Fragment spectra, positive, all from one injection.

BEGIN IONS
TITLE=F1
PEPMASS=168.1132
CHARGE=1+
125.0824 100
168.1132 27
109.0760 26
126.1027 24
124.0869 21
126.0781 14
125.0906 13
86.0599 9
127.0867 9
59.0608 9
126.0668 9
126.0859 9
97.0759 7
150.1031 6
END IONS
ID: Main product ions: 126.1027 C6H12N3+, 124.0869 C6H10N3+, 109.0760 C6H9N2+, 86.0599 C4H8NO+. The ion is C8H14N3O+. (p = 0.96). tR 3.0 min.

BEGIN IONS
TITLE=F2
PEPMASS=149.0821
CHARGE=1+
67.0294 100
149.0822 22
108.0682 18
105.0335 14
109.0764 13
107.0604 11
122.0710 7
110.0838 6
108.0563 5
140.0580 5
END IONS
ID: Peaks explained: 109.0764 C6H9N2+, 67.0294 C3H3N2+. The ion is C7H9N4+. (p = 1.00). tR 2.6 min.

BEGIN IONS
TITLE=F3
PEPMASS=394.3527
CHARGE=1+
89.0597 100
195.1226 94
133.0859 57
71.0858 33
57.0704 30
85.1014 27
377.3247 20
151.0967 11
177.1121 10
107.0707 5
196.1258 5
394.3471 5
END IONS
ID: Likely formula C21H44O5 ([M+NH4]+, ion C21H48NO5+). Class: Organooxygen compounds. (p = 0.99). tR 2.7 min.
Candidates for C21H44O5 [M+NH4]+, with the chance of each: 30% 2-[2-[2-(2-tridecoxyethoxy)ethoxy]ethoxy]ethanol, CCCCCCCCCCCCCOCCOCCOCCOCCO; 5% 2-[2-[2-[2-(11-methyldodecoxy)ethoxy]ethoxy]ethoxy]ethanol, CC(C)CCCCCCCCCCOCCOCCOCCOCCO; 65% other

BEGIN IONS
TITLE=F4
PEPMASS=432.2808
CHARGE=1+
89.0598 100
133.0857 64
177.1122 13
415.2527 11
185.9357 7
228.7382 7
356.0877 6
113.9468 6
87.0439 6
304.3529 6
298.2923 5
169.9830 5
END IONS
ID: [M+NH4]+ of C18H38O10: Nonaethylene glycol, OCCOCCOCCOCCOCCOCCOCCOCCOCCO, or an isomer much like it. (p = 0.92). tR 1.9 min.
Candidates for C18H38O10 [M+NH4]+, with the chance of each: 43% Nonaethylene glycol, OCCOCCOCCOCCOCCOCCOCCOCCOCCO; 57% other

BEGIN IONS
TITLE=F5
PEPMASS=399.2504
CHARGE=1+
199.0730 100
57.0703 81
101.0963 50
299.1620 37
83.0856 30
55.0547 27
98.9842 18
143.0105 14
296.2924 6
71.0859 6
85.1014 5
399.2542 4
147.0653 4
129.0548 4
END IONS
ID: Fragments: 299.1620 C12H28O6P+, 199.0730 C6H16O5P+, 101.0963 C6H13O+, 57.0703 C4H9+. [M+H]+ of C18H39O7P: Tri(butoxyethyl)phosphate, CCCCOCCOP(=O)(OCCOCCCC)OCCOCCCC, or an isomer much like it. Class: Organic phosphoric acids and derivatives. (p = 0.96). tR 2.6 min.
Candidates for C18H39O7P [M+H]+, with the chance of each: 48% Tri(butoxyethyl)phosphate, CCCCOCCOP(=O)(OCCOCCCC)OCCOCCCC; 52% other

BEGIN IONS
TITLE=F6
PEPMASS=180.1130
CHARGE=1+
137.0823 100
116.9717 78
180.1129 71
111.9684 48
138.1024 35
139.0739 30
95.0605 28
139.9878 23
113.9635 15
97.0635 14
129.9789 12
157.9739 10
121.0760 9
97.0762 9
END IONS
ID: The ion is C9H14N3O+. This ion alone may not settle the call. (p = 0.93). tR 3.0 min.

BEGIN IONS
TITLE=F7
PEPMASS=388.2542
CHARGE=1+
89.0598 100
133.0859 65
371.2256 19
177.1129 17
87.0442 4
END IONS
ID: Assigned ions: 371.2256 C16H35O9+, 177.1129 C8H17O4+, 133.0859 C6H13O3+, 89.0598 C4H9O2+, 87.0442 C4H7O2+. [M+NH4]+ of C16H34O9: Octaethylene glycol, OCCOCCOCCOCCOCCOCCOCCOCCO, or an isomer much like it. (p = 0.93). tR 1.9 min.
Candidates for C16H34O9 [M+NH4]+, with the chance of each: 45% Octaethylene glycol, OCCOCCOCCOCCOCCOCCOCCOCCO; 55% other

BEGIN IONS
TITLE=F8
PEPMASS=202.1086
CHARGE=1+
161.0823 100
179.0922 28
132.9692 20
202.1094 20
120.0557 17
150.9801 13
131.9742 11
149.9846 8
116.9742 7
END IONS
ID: Fragment formulas: 161.0823 C8H9N4+, 120.0557 C6H6N3+. The ion is C10H12N5+. (p = 1.00). tR 2.6 min.

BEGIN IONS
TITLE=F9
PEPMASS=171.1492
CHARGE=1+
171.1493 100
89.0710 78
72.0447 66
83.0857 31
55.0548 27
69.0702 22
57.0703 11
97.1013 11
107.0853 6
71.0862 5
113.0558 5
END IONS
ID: Likely formula C9H18N2O ([M+H]+, ion C9H19N2O+). (p = 0.91). tR 0.0 min.
Candidates for C9H18N2O [M+H]+, with the chance of each: 49% 3-Cyclohexyl-1,1-dimethylurea, CN(C)C(=O)NC1CCCCC1; 51% other

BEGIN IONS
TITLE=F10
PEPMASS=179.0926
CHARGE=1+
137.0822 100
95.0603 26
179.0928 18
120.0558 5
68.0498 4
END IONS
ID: Peaks explained: 137.0822 C6H9N4+, 120.0558 C6H6N3+, 95.0603 C5H7N2+, 68.0498 C4H6N+. Likely formula C8H10N4O ([M+H]+, ion C8H11N4O+). (p = 0.91). tR 2.5 min.

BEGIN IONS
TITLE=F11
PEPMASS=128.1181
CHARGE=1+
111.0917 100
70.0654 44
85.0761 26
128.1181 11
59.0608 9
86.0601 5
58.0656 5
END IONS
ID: Fragment formulas: 111.0917 C6H11N2+, 70.0654 C4H8N+. Likely formula C6H13N3 ([M+H]+, ion C6H14N3+). (p = 0.90). tR 2.5 min.
Candidates for C6H13N3 [M+H]+, with the chance of each: 12% 2-(2-methyl-4,5-dihydroimidazol-1-yl)ethanamine, CC1=NCCN1CCN; 6% (2-methyl-1,4,5,6-tetrahydropyrimidin-6-yl)methanamine, CC1=NCCC(CN)N1; 4% 2,6-dimethyl-1,4,5,6-tetrahydropyrimidin-4-amine, CC1=NC(N)CC(C)N1; 78% other

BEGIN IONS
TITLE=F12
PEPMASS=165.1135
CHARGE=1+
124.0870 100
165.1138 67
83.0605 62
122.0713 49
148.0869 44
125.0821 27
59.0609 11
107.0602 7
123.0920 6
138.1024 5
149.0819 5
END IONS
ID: Peaks explained: 148.0869 C8H10N3+, 124.0870 C6H10N3+, 122.0713 C6H8N3+, 83.0605 C4H7N2+. The ion is C8H13N4+. (p = 1.00). tR 3.0 min.

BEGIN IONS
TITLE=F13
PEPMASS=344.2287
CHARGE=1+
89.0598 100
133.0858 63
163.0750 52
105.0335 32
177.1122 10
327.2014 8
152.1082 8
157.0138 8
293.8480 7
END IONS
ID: [M+NH4]+ of C14H30O8: heptaethylene glycol, OCCOCCOCCOCCOCCOCCOCCO, or an isomer much like it. (p = 0.96). tR 1.8 min.
Candidates for C14H30O8 [M+NH4]+, with the chance of each: 43% heptaethylene glycol, OCCOCCOCCOCCOCCOCCOCCO; 57% other

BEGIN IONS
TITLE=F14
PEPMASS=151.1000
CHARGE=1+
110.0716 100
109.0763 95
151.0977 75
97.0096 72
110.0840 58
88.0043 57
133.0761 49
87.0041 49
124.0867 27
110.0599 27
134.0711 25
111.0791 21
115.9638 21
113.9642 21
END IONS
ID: Peaks explained: 134.0711 C7H8N3+, 124.0867 C6H10N3+, 110.0716 C5H8N3+, 109.0763 C6H9N2+. The ion is C7H11N4+. (p = 0.90). tR 2.8 min.

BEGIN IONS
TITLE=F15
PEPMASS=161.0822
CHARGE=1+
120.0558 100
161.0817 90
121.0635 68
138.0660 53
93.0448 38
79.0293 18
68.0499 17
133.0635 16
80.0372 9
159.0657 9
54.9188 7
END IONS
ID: The ion is C8H9N4+. (p = 1.00). tR 2.8 min.

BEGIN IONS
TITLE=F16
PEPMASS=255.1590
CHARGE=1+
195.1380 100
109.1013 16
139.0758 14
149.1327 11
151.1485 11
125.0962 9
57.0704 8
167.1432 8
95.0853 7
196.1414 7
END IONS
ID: The ion is C14H23O4+. (p = 0.99). tR 2.3 min.

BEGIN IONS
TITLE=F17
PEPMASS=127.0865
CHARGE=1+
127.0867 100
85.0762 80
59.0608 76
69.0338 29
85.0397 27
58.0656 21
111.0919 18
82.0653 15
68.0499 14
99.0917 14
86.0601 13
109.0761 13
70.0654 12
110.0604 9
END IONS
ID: Likely formula C6H10N2O ([M+H]+, ion C6H11N2O+). (p = 0.90). tR 2.7 min.
Candidates for C6H10N2O [M+H]+, with the chance of each: 26% 2,4-dimethyl-4,5-dihydro-1H-pyrimidin-6-one, CC1=NC(C)CC(=O)N1; 6% 2-methyl-1,4,5,6-tetrahydro-1,3-diazepin-7-one, CC1=NCCCC(=O)N1; 68% other

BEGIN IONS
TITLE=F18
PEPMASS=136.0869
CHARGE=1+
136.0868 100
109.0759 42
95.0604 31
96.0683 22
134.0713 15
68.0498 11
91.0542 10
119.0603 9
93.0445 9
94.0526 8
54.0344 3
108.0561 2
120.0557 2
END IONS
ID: Main product ions: 119.0603 C7H7N2+, 109.0759 C6H9N2+, 95.0604 C5H7N2+, 93.0445 C5H5N2+, 68.0498 C4H6N+, 54.0344 C3H4N+. The ion is C7H10N3+. (p = 1.00). tR 2.9 min.

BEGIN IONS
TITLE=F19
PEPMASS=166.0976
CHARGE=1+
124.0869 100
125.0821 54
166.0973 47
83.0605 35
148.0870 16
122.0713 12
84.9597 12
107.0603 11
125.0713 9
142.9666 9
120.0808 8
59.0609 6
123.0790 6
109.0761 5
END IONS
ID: Fragment formulas: 148.0870 C8H10N3+, 125.0713 C6H9N2O+, 124.0869 C6H10N3+, 122.0713 C6H8N3+, 107.0603 C6H7N2+, 83.0605 C4H7N2+. Likely formula C8H11N3O ([M+H]+, ion C8H12N3O+). (p = 0.88). tR 2.5 min.
Candidates for C8H11N3O [M+H]+, with the chance of each: 9% N-(2,5-dimethylpyrimidin-4-yl)acetamide, CC(=O)Nc1nc(C)ncc1C (in silico); 4% CC(=O)Nc1cnc(C)nc1C (in silico); 4% CC(=O)Nc1nc(C)cnc1C (in silico); 83% other

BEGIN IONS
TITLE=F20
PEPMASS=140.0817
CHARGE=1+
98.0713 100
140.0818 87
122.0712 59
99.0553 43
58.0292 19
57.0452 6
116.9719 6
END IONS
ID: The ion is C6H10N3O+. Class: Organonitrogen compounds. (p = 1.00). tR 2.5 min.

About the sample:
Instrument: Q Exactive
Run type: blank
Method: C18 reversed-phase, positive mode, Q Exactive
Study: SEED - - part 1 Jan 2018
Accession: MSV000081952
